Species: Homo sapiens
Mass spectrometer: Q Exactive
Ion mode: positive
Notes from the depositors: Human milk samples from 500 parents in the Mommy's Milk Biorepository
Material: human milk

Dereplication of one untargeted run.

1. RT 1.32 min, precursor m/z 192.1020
[58.066, 21] C3H8N+, [59.050, 275] C3H7O+, [96.045, 26] C5H6NO+ (C6H8O lost), [98.060, 33] C5H8NO+ (C6H6O lost), [108.044, 24] C6H6NO+ (C5H8O lost), [111.044, 23] C6H7O2+ (C5H7N lost), [117.091, 19], [122.060, 25] C7H8NO+ (C4H6O lost), [135.044, 36] C8H7O2+ (C3H7N lost), [150.091, 25] C9H12NO+ (C2H2O lost), [164.071, 23] C9H10NO2+ (C2H4 lost), [165.102, 20], [175.087, 20], [192.102, 1000] precursor
-> The ion is C11H14NO2+.

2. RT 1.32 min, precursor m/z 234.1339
[71.049, 44] C4H7O+, [81.034, 62] C5H5O+, [83.049, 42] C5H7O+, [89.060, 61] C4H9O2+, [101.060, 106] C5H9O2+, [111.044, 339] C6H7O2+, [129.055, 97] C6H9O3+, [155.070, 359] C8H11O3+ (C2H9NO2 lost), [171.138, 49], [173.081, 562] C8H13O4+ (C2H7NO lost), [174.084, 41], [199.096, 70] C10H15O4+ (H2O + NH3 lost), [217.107, 1000] C10H17O5+ (NH3 lost), [218.110, 121]
-> The ion is C10H20NO5+.

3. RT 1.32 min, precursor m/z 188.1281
[69.070, 193] C5H9+, [71.049, 950] C4H7O+, [81.034, 211] C5H5O+, [81.070, 170] C6H9+, [83.086, 210] C6H11+, [85.065, 233] C5H9O+, [93.070, 294] C7H9+ (C2H9NO3 lost), [107.086, 318] C8H11+ (CH7NO3 lost), [111.081, 1000] C7H11O+ (C2H7NO2 lost), [125.096, 807] C8H13O+ (CH5NO2 lost), [135.117, 250], [153.091, 622] C9H13O2+ (H2O + NH3 lost), [171.102, 230] C9H15O3+ (NH3 lost), [171.138, 464]
-> Likely formula C9H14O3 ([M+NH4]+, ion C9H18NO3+).

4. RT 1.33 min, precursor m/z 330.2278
[57.070, 66] C4H9+, [71.086, 44] C5H11+, [76.076, 111] C3H10NO+, [81.070, 114] C6H9+, [115.039, 63] C5H7O3+, [116.107, 1000] C6H14NO+, [117.110, 47], [117.983, 43], [123.117, 332] C9H15+, [142.123, 46] C8H16NO+, [184.170, 44] C11H22NO+, [198.185, 48] C12H24NO+, [199.125, 41], [330.228, 459] precursor
-> Likely formula C17H31NO5 ([M+H]+, ion C17H32NO5+). Class: Fatty Acyls.
Structure candidates for C17H31NO5 [M+H]+, most likely first: COCCN1C(C)(C)CC(OC(=O)CCCC(=O)O)CC1(C)C (in silico), p=0.09 | COCCN1C(C)(C)CC(OC(=O)CCC(=O)OC)CC1(C)C (in silico), p=0.06 | other, p=0.85

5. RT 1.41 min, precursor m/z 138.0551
[67.055, 440] C5H7+ (C2HNO2 lost), [70.942, 171], [82.065, 729] C5H8N+ (C2O2 lost), [83.049, 560] C5H7O+ (C2HNO lost), [94.065, 331] C6H8N+ (CO2 lost), [95.049, 355] C6H7O+ (HNCO lost), [96.044, 170] C5H6NO+ (C2H2O lost), [109.076, 263], [110.060, 671] C6H8NO+ (CO lost), [111.968, 532], [120.045, 196] C7H6NO+ (H2O lost), [121.076, 367], [122.060, 312], [138.055, 1000] precursor
-> The ion is C7H8NO2+.

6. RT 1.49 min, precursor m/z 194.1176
[58.066, 153] C3H8N+, [80.050, 75] C5H6N+, [81.034, 65] C5H5O+, [89.060, 139], [98.060, 189] C5H8NO+ (C6H8O lost), [135.044, 458] C8H7O2+ (C3H9N lost), [138.066, 69], [148.076, 96] C9H10NO+ (C2H6O lost), [149.060, 63] C9H9O2+ (C2H7N lost), [166.087, 70] C9H12NO2+ (C2H4 lost), [176.071, 157], [177.102, 74], [178.086, 72] C10H12NO2+ (CH4 lost), [194.118, 1000] precursor
-> The ion is C11H16NO2+.
Structure candidates, most likely first: (3-carboxyphenyl)methyl-trimethylazanium, C[N+](C)(C)Cc1cccc(C(=O)O)c1 as [M]+, p=0.21 | (4-carboxyphenyl)methyl-trimethylazanium, C[N+](C)(C)Cc1ccc(C(=O)O)cc1 as [M]+, p=0.15 | 1,3-Benzodioxolylbutanamine, CCC(N)Cc1ccc2c(c1)OCO2 as [M+H]+, p=0.08 | C[N+](C)(C)Cc1ccc2c(c1)OCO2 as [M]+ (in silico), p=0.03 | other, p=0.53

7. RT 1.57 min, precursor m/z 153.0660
[58.066, 93], [59.073, 77], [68.050, 54] C4H6N+ (C3H3NO2 lost), [80.050, 186] C5H6N+ (C2H3NO2 lost), [81.034, 75] C5H5O+ (C2H4N2O lost), [107.060, 126] C6H7N2+ (CH2O2 lost), [108.044, 1000] C6H6NO+ (CH3NO lost), [108.081, 87], [109.029, 67] C6H5O2+ (CH4N2 lost), [125.071, 390] C6H9N2O+ (CO lost), [126.055, 611] C6H8NO2+ (HCN lost), [130.017, 62], [136.076, 158], [153.066, 102] precursor
-> Likely formula C7H8N2O2 ([M+H]+, ion C7H9N2O2+).

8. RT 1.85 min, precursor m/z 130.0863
[67.055, 237] C5H7+ (CH5NO2 lost), [83.049, 240] C5H7O+ (CH5NO lost), [84.045, 371] C4H6NO+ (C2H6O lost), [84.081, 642] C5H10N+ (CH2O2 lost), [88.076, 201] C4H10NO+ (C2H2O lost), [88.953, 549], [89.940, 146], [97.008, 365], [102.091, 153] C5H12NO+ (CO lost), [107.951, 172], [112.076, 499] C6H10NO+ (H2O lost), [113.060, 153] C6H9O2+ (NH3 lost), [125.961, 130], [130.086, 1000] precursor
-> The ion is C6H12NO2+.
Structure candidates, most likely first: Afegostat, OCC1CNCC(O)C1O as [M+H-H2O]+, p=0.10 | Nipecotic acid, O=C(O)C1CCCNC1 as [M+H]+, p=0.10 | 4-hydroxy-3-methylpiperidin-2-one, CC1C(=O)NCCC1O as [M+H]+, p=0.03 | other, p=0.77

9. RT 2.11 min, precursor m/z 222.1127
[58.066, 687] C3H8N+, [81.034, 209] C5H5O+, [91.054, 130] C7H7+, [93.070, 296] C7H9+, [119.049, 360] C8H7O+, [137.964, 136], [149.023, 402] C8H5O3+ (C4H11N lost), [155.975, 155], [165.055, 473] C9H9O3+ (C3H7N lost), [178.123, 506] C11H16NO+ (CO2 lost), [194.081, 135] C10H12NO3+ (C2H4 lost), [198.969, 127], [200.972, 221], [222.113, 1000] precursor
-> The ion is C12H16NO3+.

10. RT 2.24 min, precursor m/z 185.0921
[84.960, 549], [107.060, 180] C6H7N2+ (C2H6O3 lost), [114.956, 296], [116.972, 220], [117.980, 290], [121.076, 288] C7H9N2+ (CH2O2 + H2O lost), [123.080, 204], [126.055, 587] C6H8NO2+ (C2H5NO lost), [137.071, 281] C7H9N2O+ (CH4O2 lost), [144.066, 195] C6H10NO3+ (C2H3N lost), [149.071, 1000] C8H9N2O+ (2 H2O lost), [163.940, 243], [167.082, 755] C8H11N2O2+ (H2O lost), [185.092, 674] precursor
-> The ion is C8H13N2O3+.
Structure candidates for C8H12N2O3 [M+H]+, most likely first: 4-pyrazin-2-ylbutane-1,2,3-triol, OCC(O)C(O)Cc1cnccn1, p=0.22 | 3-[3-(hydroxymethyl)pyrazin-2-yl]propane-1,2-diol, OCc1nccnc1CC(O)CO, p=0.06 | other, p=0.72

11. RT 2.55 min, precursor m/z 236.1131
[57.034, 166] C3H5O+, [81.034, 133] C5H5O+, [85.029, 140] C4H5O2+, [90.977, 103], [94.065, 114] C6H8N+, [111.044, 175] C6H7O2+, [148.076, 150], [159.065, 1000] C7H11O4+ (C2H7NO2 lost), [176.071, 136], [190.086, 156], [194.081, 178], [217.098, 111], [218.082, 136], [220.097, 128]
-> The ion is C9H18NO6+.
Structure candidates for C9H14O6 [M+NH4]+, most likely first: triacetin, CC(=O)OCC(COC(C)=O)OC(C)=O, p=0.30 | dimethyl 3-acetyloxypentanedioate, COC(=O)CC(CC(=O)OC)OC(C)=O, p=0.03 | other, p=0.67

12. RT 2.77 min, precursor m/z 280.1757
[69.034, 149] C4H5O+, [82.945, 106], [83.086, 151] C6H11+, [97.101, 404] C7H13+, [107.085, 158] C8H11+, [125.096, 616] C8H13O+, [127.039, 85] C6H7O3+, [149.024, 374], [171.102, 349] C9H15O3+, [186.966, 92], [189.112, 502] C9H17O4+ (C3H9NO2 lost), [227.128, 1000] C12H19O4+ (2 H2O + NH3 lost), [245.139, 879] C12H21O5+ (H2O + NH3 lost), [246.142, 205]
-> Likely formula C12H22O6 ([M+NH4]+, ion C12H26NO6+).

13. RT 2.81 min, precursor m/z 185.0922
[57.070, 113] C4H9+, [58.074, 60], [72.081, 1000] C4H10N+, [73.084, 641], [84.960, 95], [107.060, 47] C6H7N2+ (C2H6O3 lost), [114.956, 56], [117.980, 52], [121.076, 44] C7H9N2+ (CH2O2 + H2O lost), [126.055, 83] C6H8NO2+ (C2H5NO lost), [149.071, 155] C8H9N2O+ (2 H2O lost), [157.142, 117], [167.082, 119] C8H11N2O2+ (H2O lost), [185.092, 101] precursor
-> The ion is C8H13N2O3+.
Structure candidates for C8H12N2O3 [M+H]+, most likely first: 4-pyrazin-2-ylbutane-1,2,3-triol, OCC(O)C(O)Cc1cnccn1, p=0.14 | other, p=0.86

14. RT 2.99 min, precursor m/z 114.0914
[55.055, 145] C4H7+ (C2H5NO lost), [58.066, 71] C3H8N+ (C3H4O lost), [68.050, 62] C4H6N+ (C2H6O lost), [69.034, 63] C4H5O+ (C2H7N lost), [69.070, 60] C5H9+ (CH3NO lost), [70.065, 278] C4H8N+ (C2H4O lost), [71.029, 61], [72.081, 800] C4H10N+ (C2H2O lost), [72.937, 87], [74.097, 65], [85.076, 80], [86.060, 81] C4H8NO+ (C2H4 lost), [96.081, 336] C6H10N+ (H2O lost), [114.091, 1000] precursor
-> The ion is C6H12NO+.

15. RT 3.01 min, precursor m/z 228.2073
[57.070, 39], [67.055, 39], [72.081, 1000] C4H10N+, [73.084, 50], [81.034, 50] C5H5O+, [85.029, 40], [109.065, 38], [151.076, 43], [156.138, 511] C9H18NO+ (C3H8N2 lost), [157.142, 39], [183.149, 447] C10H19N2O+ (C2H7N lost), [184.153, 63], [193.122, 75], [212.129, 38]
-> The ion is C12H26N3O+.

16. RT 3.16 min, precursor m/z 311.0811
[68.050, 25], [92.050, 188] C6H6N+, [108.044, 380] C6H6NO+, [154.061, 29] C6H8N3O2+, [155.069, 55], [156.011, 687] C6H6NO2S+, [156.077, 776] C6H10N3O2+, [157.015, 44], [157.080, 55], [173.058, 33], [218.023, 128] C6H8N3O4S+ (C6H7N lost), [230.080, 29], [245.104, 183] C12H13N4O2+ (H2O2S lost), [311.081, 1000] precursor
-> [M+H]+, C12H14N4O4S, COc1cc(NS(=O)(=O)c2ccc(N)cc2)nc(OC)n1, Sulfadimethoxine [level 2] The isomer Sulfadoxine (COc1ncnc(NS(=O)(=O)c2ccc(N)cc2)c1OC) fits about as well. Compound class: Benzenoids / Benzene and substituted derivatives.

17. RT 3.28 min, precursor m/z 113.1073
[58.066, 137] C3H8N+ (C3H5N lost), [67.055, 63] C5H7+ (CH6N2 lost), [68.050, 64] C4H6N+ (C2H7N lost), [69.070, 89] C5H9+ (CH4N2 lost), [70.065, 772] C4H8N+ (C2H5N lost), [71.029, 94], [72.081, 261] C4H10N+ (C2H3N lost), [72.937, 91], [79.054, 89], [85.076, 122] C4H9N2+ (C2H4 lost), [86.060, 119], [96.044, 64], [96.081, 1000] C6H10N+ (NH3 lost), [113.107, 535] precursor
-> The ion is C6H13N2+.

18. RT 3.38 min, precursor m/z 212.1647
[81.070, 506] C6H9+, [88.076, 1000] C4H10NO+, [93.070, 658] C7H9+, [109.101, 452] C8H13+, [111.044, 526] C6H7O2+, [121.101, 535] C9H13+ (C3H9NO2 lost), [126.128, 430] C8H16N+ (C4H6O2 lost), [137.096, 549] C9H13O+ (C3H9NO lost), [141.139, 859], [149.132, 545] C11H17+ (CH5NO2 lost), [177.127, 445] C12H17O+ (H2O + NH3 lost), [185.071, 513], [194.081, 444], [212.164, 625] precursor
-> The ion is C12H22NO2+.

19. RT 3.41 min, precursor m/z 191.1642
[57.070, 213] C4H9+, [59.050, 1000] C3H7O+, [60.053, 33], [73.029, 245] C3H5O2+, [81.034, 52], [84.045, 42], [96.045, 82], [98.060, 24], [105.963, 30], [118.086, 26], [122.060, 69], [128.019, 85], [133.065, 26], [174.113, 55]
-> Likely formula C10H22O3 ([M+H]+, ion C10H23O3+). Class: Organooxygen compounds.
Structure candidates for C10H22O3 [M+H]+, most likely first: 1-(1-butoxypropan-2-yloxy)propan-2-ol, CCCCOCC(C)OCC(C)O, p=0.22 | 2-(2-butoxypropoxy)propan-1-ol, CCCCOC(C)COC(C)CO, p=0.06 | 3-(3-butoxypropoxy)propan-1-ol, CCCCOCCCOCCCO (in silico), p=0.04 | other, p=0.68

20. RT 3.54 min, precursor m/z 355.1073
[90.977, 113], [168.077, 52] C7H10N3O2+, [200.082, 77] C11H10N3O+, [220.935, 119], [229.072, 50] C11H9N4O2+, [242.092, 62] C13H12N3O2+, [243.088, 169] C12H11N4O2+, [244.096, 174] C12H12N4O2+•, [257.103, 209] C13H13N4O2+ (CH6O3S lost), [259.119, 1000] C13H15N4O2+ (CH4O3S lost), [260.123, 122], [305.070, 1000] C13H13N4O3S+ (CH6O2 lost), [306.074, 126], [323.081, 105] C13H15N4O4S+ (CH4O lost)
-> Likely formula C14H18N4O5S ([M+H]+, ion C14H19N4O5S+).

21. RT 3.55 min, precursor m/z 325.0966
[92.049, 90] C6H6N+, [98.984, 51], [108.044, 348] C6H6NO+, [142.061, 458] C5H8N3O2+, [156.012, 1000] C6H6NO2S+, [157.015, 72], [170.092, 316] C7H12N3O2+, [171.096, 59], [182.842, 61], [204.007, 69] C5H6N3O4S+, [232.039, 65] C7H10N3O4S+ (C6H7N lost), [265.182, 50], [297.065, 156] C11H13N4O4S+ (C2H4 lost), [325.097, 645] precursor
-> Likely formula C13H16N4O4S ([M+H]+, ion C13H17N4O4S+). Class: Benzene and substituted derivatives.
Structure candidates for C13H16N4O4S [M+H]+, most likely first: CCOc1nc(NS(=O)(=O)c2ccc(N)cc2)cc(OC)n1 (in silico), p=0.09 | CCOc1cc(NS(=O)(=O)c2ccc(N)cc2)nc(OC)n1 (in silico), p=0.05 | CCOc1cc(OC)nc(NS(=O)(=O)c2ccc(N)cc2)n1 (in silico), p=0.03 | other, p=0.83

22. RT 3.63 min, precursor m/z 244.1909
[81.070, 119] C6H9+, [83.086, 113] C6H11+, [95.086, 112] C7H11+, [97.101, 77] C7H13+, [107.086, 87] C8H11+, [121.101, 86] C9H13+, [163.148, 177] C12H19+ (CH7NO3 lost), [173.133, 57] C13H17+ (H9NO3 lost), [180.175, 379] C12H22N+ (CH2O2 + H2O lost), [181.159, 70] C12H21O+ (CH5NO2 lost), [198.185, 55] C12H24NO+ (CH2O2 lost), [208.170, 159] C13H22NO+ (2 H2O lost), [226.180, 1000] C13H24NO2+ (H2O lost), [227.184, 160]
-> Likely formula C13H25NO3 ([M+H]+, ion C13H26NO3+). Class: Fatty Acyls.
Structure candidates for C13H25NO3 [M+H]+, most likely first: 13-amino-13-oxotridecanoic acid, NC(=O)CCCCCCCCCCCC(=O)O (in silico), p=0.21 | other, p=0.79

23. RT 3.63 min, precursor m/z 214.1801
[67.055, 237] C5H7+, [72.081, 179], [80.050, 1000], [81.034, 598] C5H5O+, [81.070, 465] C6H9+, [83.086, 128] C6H11+, [95.086, 920] C7H11+, [100.112, 245], [109.101, 125] C8H13+, [119.085, 120] C9H11+ (C3H13NO2 lost), [137.071, 140], [161.133, 366] C12H17+ (2 H2O + NH3 lost), [179.143, 157] C12H19O+ (H2O + NH3 lost), [187.086, 169]
-> The ion is C12H24NO2+.

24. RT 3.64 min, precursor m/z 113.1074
[56.050, 63] C3H6N+ (C3H7N lost), [58.066, 125] C3H8N+ (C3H5N lost), [68.050, 72] C4H6N+ (C2H7N lost), [70.065, 912] C4H8N+ (C2H5N lost), [71.029, 75], [71.069, 51], [72.081, 319] C4H10N+ (C2H3N lost), [72.937, 99], [79.054, 70], [84.081, 62] C5H10N+ (CH3N lost), [85.076, 108] C4H9N2+ (C2H4 lost), [86.060, 129], [96.081, 1000] C6H10N+ (NH3 lost), [113.107, 538] precursor
-> The ion is C6H13N2+.

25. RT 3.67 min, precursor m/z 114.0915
[55.055, 131] C4H7+ (C2H5NO lost), [58.066, 115] C3H8N+ (C3H4O lost), [69.070, 74] C5H9+ (CH3NO lost), [70.065, 440] C4H8N+ (C2H4O lost), [71.029, 62], [72.081, 914] C4H10N+ (C2H2O lost), [74.097, 122], [79.054, 68] C6H7+ (H2O + NH3 lost), [85.076, 76], [86.060, 94] C4H8NO+ (C2H4 lost), [96.081, 531] C6H10N+ (H2O lost), [97.084, 48], [98.096, 81], [114.091, 1000] precursor
-> The ion is C6H12NO+.

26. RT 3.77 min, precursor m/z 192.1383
[58.066, 88] C3H8N+, [59.050, 57] C3H7O+, [73.029, 77], [96.044, 51] C5H6NO+ (C7H12 lost), [98.060, 56] C5H8NO+ (C7H10 lost), [100.076, 40], [119.049, 1000] C8H7O+ (C4H11N lost), [120.053, 65], [122.060, 49] C7H8NO+ (C5H10 lost), [128.019, 133], [133.065, 40], [135.044, 238], [174.075, 46], [192.138, 896] precursor
-> The ion is C12H18NO+. Class: Benzene and substituted derivatives.

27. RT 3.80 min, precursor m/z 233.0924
[73.029, 1000] C3H5O2+, [81.034, 226] C5H5O+, [110.060, 101] C6H8NO+, [111.044, 158] C6H7O2+, [138.055, 143] C7H8NO2+ (C5H5NO lost), [155.070, 114] C8H11O3+ (C4H2N2 lost), [173.081, 186], [187.087, 126] C11H11N2O+ (CH2O2 lost), [188.092, 391], [192.066, 94] C10H10NO3+ (C2H3N lost), [215.082, 394] C12H11N2O2+ (H2O lost), [216.066, 123] C12H10NO3+ (NH3 lost), [217.107, 483], [233.092, 418] precursor
-> The ion is C12H13N2O3+.

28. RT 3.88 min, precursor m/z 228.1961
[55.055, 218] C4H7+, [67.055, 322] C5H7+, [69.070, 202] C5H9+, [81.070, 443] C6H9+, [83.086, 449] C6H11+, [95.086, 1000] C7H11+, [97.101, 393] C7H13+, [109.101, 744] C8H13+, [119.086, 265] C9H11+, [133.101, 277] C10H13+ (C3H13NO2 lost), [160.076, 389], [175.148, 1000] C13H19+ (2 H2O + NH3 lost), [193.159, 460] C13H21O+ (H2O + NH3 lost), [228.196, 161] precursor
-> The ion is C13H26NO2+. Class: Fatty Acyls.

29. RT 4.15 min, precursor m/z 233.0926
[73.029, 1000] C3H5O2+, [81.034, 267] C5H5O+, [111.044, 126] C6H7O2+, [138.055, 116] C7H8NO2+ (C5H5NO lost), [173.081, 193], [185.071, 99] C11H9N2O+ (CH4O2 lost), [187.087, 142] C11H11N2O+ (CH2O2 lost), [188.071, 122] C11H10NO2+ (CH3NO lost), [188.092, 505], [205.097, 91] C11H13N2O2+ (CO lost), [215.082, 445] C12H11N2O2+ (H2O lost), [217.097, 149], [217.107, 403], [233.092, 591] precursor
-> The ion is C12H13N2O3+.

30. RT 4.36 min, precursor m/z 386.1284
[74.097, 115] C4H12N+, [106.065, 57] C7H8N+, [108.044, 122] C6H6NO+, [109.048, 60], [126.879, 57], [156.012, 65] C6H6NO2S+, [156.803, 53], [177.025, 69] C9H7NOS+•, [190.200, 56], [229.109, 547] C12H13N4O+, [230.116, 136] C12H14N4O+•, [231.124, 266] C12H15N4O+, [231.992, 59], [386.128, 1000] precursor
-> Likely formula C18H19N5O3S ([M+H]+, ion C18H20N5O3S+). Class: Benzene and substituted derivatives.
Structure candidates for C18H19N5O3S [M+H]+, most likely first: Nc1ccc(S(=O)(=O)Nc2nc3ccccc3nc2N2CCOCC2)cc1, p=0.11 | other, p=0.89
